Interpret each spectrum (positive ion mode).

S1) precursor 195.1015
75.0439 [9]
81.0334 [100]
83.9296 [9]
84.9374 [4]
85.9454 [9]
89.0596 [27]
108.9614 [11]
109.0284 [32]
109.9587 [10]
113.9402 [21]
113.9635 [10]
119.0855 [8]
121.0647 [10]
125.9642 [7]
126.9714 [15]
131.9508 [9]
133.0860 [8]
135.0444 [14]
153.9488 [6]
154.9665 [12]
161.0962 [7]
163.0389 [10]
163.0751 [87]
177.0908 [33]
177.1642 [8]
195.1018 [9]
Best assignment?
Assigned ions: 177.0908 C11H13O2+, 163.0751 C10H11O2+, 135.0444 C8H7O2+, 121.0647 C8H9O+, 109.0284 C6H5O2+, 81.0334 C5H5O+. Likely formula C11H14O3 ([M+H]+, ion C11H15O3+). Estimated probability 0.91. Elutes at 3.7 min.

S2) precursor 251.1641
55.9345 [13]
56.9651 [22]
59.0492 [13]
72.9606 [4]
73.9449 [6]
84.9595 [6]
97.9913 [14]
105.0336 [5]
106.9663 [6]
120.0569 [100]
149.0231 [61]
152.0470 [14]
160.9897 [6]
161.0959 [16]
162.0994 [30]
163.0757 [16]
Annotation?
Peaks explained: 163.0757 C10H11O2+, 161.0959 C11H13O+, 105.0336 C7H5O+, 59.0492 C3H7O+. Likely formula C15H22O3 ([M+H]+, ion C15H23O3+). Class: Benzene and substituted derivatives. Estimated probability 0.94. Elutes at 2.6 min.

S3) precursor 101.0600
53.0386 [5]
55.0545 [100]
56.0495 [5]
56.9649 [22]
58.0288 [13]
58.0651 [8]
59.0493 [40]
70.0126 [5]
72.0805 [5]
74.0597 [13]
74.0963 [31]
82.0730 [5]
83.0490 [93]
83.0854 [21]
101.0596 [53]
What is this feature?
Fragment formulas: 83.0490 C5H7O+, 55.0545 C4H7+. Likely formula C5H8O2 ([M+H]+, ion C5H9O2+). Estimated probability 0.97. Elutes at 2.1 min.
Chance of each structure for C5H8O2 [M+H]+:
- Acetylacetone, CC(=O)CC(C)=O (35%)
- 4-Oxopentanal, CC(=O)CCC=O (10%)
- Glutaraldehyde, O=CCCCC=O (9%)
- something else (46%)

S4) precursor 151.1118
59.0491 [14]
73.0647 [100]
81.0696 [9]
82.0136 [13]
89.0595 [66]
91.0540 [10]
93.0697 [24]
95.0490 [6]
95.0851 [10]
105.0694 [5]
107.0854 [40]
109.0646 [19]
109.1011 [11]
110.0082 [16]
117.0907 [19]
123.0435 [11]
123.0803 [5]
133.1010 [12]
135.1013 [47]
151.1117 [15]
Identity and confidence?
Fragments: 107.0854 C8H11+, 93.0697 C7H9+, 73.0647 C4H9O+. Composition C10H15O+; not identified further. Estimated probability 1.00. Elutes at 2.1 min.

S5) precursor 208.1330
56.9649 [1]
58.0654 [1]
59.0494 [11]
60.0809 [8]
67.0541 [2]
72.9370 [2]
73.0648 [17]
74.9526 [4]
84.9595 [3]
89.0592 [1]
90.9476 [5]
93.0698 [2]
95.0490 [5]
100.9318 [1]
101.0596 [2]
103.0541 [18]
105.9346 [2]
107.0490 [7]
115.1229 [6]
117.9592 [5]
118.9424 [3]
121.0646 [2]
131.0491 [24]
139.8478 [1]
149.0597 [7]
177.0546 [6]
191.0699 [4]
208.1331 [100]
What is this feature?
Assigned ions: 149.0597 C9H9O2+, 131.0491 C9H7O+, 103.0541 C8H7+, 73.0648 C4H9O+, 60.0809 C3H10N+, 59.0494 C3H7O+. Composition C12H18NO2+; not identified further. Estimated probability 0.92. Elutes at 2.4 min.

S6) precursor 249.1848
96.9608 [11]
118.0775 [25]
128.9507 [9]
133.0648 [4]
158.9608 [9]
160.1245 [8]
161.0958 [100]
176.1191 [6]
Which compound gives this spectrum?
Fragment formulas: 161.0958 C11H13O+, 133.0648 C9H9O+. Composition C16H25O2+; not identified further. May be an in-source fragment. Estimated probability 0.98. Elutes at 3.9 min.

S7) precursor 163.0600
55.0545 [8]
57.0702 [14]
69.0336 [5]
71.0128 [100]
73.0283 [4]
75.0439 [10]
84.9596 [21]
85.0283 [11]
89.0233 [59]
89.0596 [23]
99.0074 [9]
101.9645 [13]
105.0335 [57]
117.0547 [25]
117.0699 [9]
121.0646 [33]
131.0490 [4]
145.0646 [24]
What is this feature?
Composition C6H11O5+; not identified further. Estimated probability 0.99. Elutes at 2.7 min.

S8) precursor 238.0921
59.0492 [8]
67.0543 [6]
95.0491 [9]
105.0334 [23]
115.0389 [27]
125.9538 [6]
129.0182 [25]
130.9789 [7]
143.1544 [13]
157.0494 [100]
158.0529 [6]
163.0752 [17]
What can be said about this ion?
Peaks explained: 157.0494 C7H9O4+, 129.0182 C5H5O4+, 115.0389 C5H7O3+, 105.0334 C7H5O+. Likely formula C8H12O7 ([M+NH4]+, ion C8H16NO7+). Class: Carboxylic acids and derivatives. Estimated probability 0.99. Elutes at 2.8 min.

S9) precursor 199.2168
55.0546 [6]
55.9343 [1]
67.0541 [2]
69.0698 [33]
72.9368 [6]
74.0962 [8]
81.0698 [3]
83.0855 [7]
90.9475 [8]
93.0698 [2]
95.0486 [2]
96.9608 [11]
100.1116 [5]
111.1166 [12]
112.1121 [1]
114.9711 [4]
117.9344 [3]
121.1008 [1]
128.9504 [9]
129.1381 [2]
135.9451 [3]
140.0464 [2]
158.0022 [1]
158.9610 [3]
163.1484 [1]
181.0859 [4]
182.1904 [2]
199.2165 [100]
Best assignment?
Main product ions: 111.1166 C8H15+, 100.1116 C6H14N+, 83.0855 C6H11+, 74.0962 C4H12N+, 69.0698 C5H9+, 55.0546 C4H7+. Likely formula C12H26N2 ([M+H]+, ion C12H27N2+). Estimated probability 0.91. Elutes at 3.2 min.

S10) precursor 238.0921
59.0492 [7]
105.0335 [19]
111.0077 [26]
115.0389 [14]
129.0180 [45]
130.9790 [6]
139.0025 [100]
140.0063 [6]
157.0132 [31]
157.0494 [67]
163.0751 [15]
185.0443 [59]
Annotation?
Main product ions: 185.0443 C8H9O5+, 157.0494 C7H9O4+, 129.0180 C5H5O4+. Likely formula C8H12O7 ([M+NH4]+, ion C8H16NO7+). Class: Carboxylic acids and derivatives. Estimated probability 0.96. Elutes at 3.3 min.
Chance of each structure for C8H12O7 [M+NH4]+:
- 2-(2-ethoxy-2-oxoethyl)-2-hydroxybutanedioic acid, CCOC(=O)CC(O)(CC(=O)O)C(=O)O (24%)
- 3-ethoxycarbonyl-3-hydroxypentanedioic acid, CCOC(=O)C(O)(CC(=O)O)CC(=O)O (6%)
- something else (70%)

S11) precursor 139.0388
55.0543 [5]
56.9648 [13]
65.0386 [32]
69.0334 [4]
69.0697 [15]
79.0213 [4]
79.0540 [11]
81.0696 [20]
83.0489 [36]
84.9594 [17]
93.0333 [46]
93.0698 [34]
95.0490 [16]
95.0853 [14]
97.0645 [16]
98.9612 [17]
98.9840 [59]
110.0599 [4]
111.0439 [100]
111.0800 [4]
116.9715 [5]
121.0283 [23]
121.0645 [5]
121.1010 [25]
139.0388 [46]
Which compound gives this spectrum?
Composition C7H7O3+; not identified further. Estimated probability 0.99. Elutes at 2.3 min.

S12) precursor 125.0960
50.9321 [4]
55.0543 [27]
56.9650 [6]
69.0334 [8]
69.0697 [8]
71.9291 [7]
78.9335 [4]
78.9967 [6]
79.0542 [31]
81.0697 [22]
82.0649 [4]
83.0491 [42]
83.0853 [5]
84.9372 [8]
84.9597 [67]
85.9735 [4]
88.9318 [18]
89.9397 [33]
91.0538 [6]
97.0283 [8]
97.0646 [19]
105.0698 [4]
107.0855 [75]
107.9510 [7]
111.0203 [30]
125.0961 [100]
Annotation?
Composition C8H13O+; not identified further. Estimated probability 0.99. Elutes at 2.6 min.
Chance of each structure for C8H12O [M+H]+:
- 2,4-Octadienal, CCCC=CC=CC=O (25%)
- 4,5,5-trimethylcyclopent-2-en-1-one, CC1C=CC(=O)C1(C)C (8%)
- 2,3-Dimethyl-2-cyclohexen-1-one, CC1=C(C)C(=O)CCC1 (7%)
- something else (60%)

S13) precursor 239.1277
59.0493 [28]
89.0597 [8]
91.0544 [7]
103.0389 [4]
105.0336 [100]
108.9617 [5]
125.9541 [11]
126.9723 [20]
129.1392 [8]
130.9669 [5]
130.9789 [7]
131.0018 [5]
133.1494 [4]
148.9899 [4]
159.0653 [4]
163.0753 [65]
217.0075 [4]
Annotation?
Assigned ions: 163.0753 C10H11O2+, 105.0336 C7H5O+, 59.0493 C3H7O+. Likely formula C13H18O4 ([M+H]+, ion C13H19O4+). Estimated probability 0.94. Elutes at 2.4 min.
Chance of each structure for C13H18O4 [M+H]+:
- 2-[2-(2-methoxyethoxy)ethoxy]-1-phenylethanone, COCCOCCOCC(=O)c1ccccc1 (14%)
- 1-(2-hydroxypropoxy)propan-2-yl benzoate, CC(O)COCC(C)OC(=O)c1ccccc1 (9%)
- something else (77%)

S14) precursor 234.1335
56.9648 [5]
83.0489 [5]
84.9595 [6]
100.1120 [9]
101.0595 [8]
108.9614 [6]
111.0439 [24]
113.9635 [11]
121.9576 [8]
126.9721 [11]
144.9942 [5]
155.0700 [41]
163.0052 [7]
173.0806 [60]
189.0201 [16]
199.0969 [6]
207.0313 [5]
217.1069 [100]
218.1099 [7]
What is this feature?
Peaks explained: 217.1069 C10H17O5+, 173.0806 C8H13O4+. Composition C10H20NO5+; not identified further. Estimated probability 1.00. Elutes at 3.9 min.

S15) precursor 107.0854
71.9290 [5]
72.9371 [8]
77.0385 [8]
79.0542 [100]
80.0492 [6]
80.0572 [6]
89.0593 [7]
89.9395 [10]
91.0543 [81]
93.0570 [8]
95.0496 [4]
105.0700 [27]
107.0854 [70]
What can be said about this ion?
Composition C8H11+; not identified further. Estimated probability 1.00. Elutes at 2.5 min.

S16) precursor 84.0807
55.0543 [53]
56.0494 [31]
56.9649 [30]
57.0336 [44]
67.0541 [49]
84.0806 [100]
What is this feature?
Main product ions: 67.0541 C5H7+, 56.0494 C3H6N+, 55.0543 C4H7+. Composition C5H10N+; not identified further. Estimated probability 1.00. Elutes at 2.5 min.

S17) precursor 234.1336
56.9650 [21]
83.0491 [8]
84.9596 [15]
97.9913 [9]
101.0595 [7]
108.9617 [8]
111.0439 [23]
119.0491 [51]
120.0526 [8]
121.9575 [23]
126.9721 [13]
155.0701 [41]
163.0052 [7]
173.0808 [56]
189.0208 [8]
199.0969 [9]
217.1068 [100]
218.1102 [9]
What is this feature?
Composition C10H20NO5+; not identified further. Estimated probability 1.00. Elutes at 2.6 min.

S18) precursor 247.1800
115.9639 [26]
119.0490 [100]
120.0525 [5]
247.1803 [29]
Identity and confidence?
Likely formula C15H22N2O ([M+H]+, ion C15H23N2O+). Class: Benzene and substituted derivatives. Estimated probability 0.95. Elutes at 2.5 min.

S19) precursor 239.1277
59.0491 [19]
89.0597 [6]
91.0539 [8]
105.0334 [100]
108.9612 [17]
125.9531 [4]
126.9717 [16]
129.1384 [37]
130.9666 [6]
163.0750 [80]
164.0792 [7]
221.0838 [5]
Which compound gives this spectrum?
Fragments: 163.0750 C10H11O2+, 105.0334 C7H5O+. Likely formula C13H18O4 ([M+H]+, ion C13H19O4+). Estimated probability 0.94. Elutes at 3.9 min.
Chance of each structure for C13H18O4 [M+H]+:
- 2-[2-(2-methoxyethoxy)ethoxy]-1-phenylethanone, COCCOCCOCC(=O)c1ccccc1 (14%)
- 1-(2-hydroxypropoxy)propan-2-yl benzoate, CC(O)COCC(C)OC(=O)c1ccccc1 (9%)
- something else (77%)

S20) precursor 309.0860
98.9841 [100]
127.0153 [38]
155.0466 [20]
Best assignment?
Assigned ions: 155.0466 C4H12O4P+, 127.0153 C2H8O4P+, 98.9841 H4O4P+. Composition C8H23O8P2+; not identified further. Class: Organic phosphoric acids and derivatives. Estimated probability 0.95. Elutes at 3.2 min.
Chance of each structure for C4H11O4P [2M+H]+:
- Diethyl hydrogen phosphate, CCOP(=O)(O)OCC (30%)
- something else (70%)

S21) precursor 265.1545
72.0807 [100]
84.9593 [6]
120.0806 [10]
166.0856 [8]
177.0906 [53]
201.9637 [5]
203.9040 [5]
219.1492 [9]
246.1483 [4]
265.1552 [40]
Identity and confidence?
Fragments: 177.0906 C11H13O2+, 72.0807 C4H10N+. Composition C14H21N2O3+; not identified further. Estimated probability 0.99. Elutes at 2.7 min.

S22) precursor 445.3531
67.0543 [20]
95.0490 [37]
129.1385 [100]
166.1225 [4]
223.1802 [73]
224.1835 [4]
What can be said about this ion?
Fragment formulas: 223.1802 C13H23N2O+, 166.1225 C10H16NO+, 129.1385 C7H17N2+, 95.0490 C6H7O+, 67.0543 C5H7+. Composition C26H45N4O2+; not identified further. Estimated probability 0.98. Elutes at 2.1 min.

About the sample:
Listed for the study as a whole: Bacteria, Fungi
Acquired on: Q Exactive Plus
Study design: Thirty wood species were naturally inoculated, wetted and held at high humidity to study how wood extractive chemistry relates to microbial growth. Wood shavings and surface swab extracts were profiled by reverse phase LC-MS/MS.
Extract: ethanol swab extract
Material: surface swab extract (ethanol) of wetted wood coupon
Method: reverse phase LC-MS/MS, Q Exactive Plus
Title: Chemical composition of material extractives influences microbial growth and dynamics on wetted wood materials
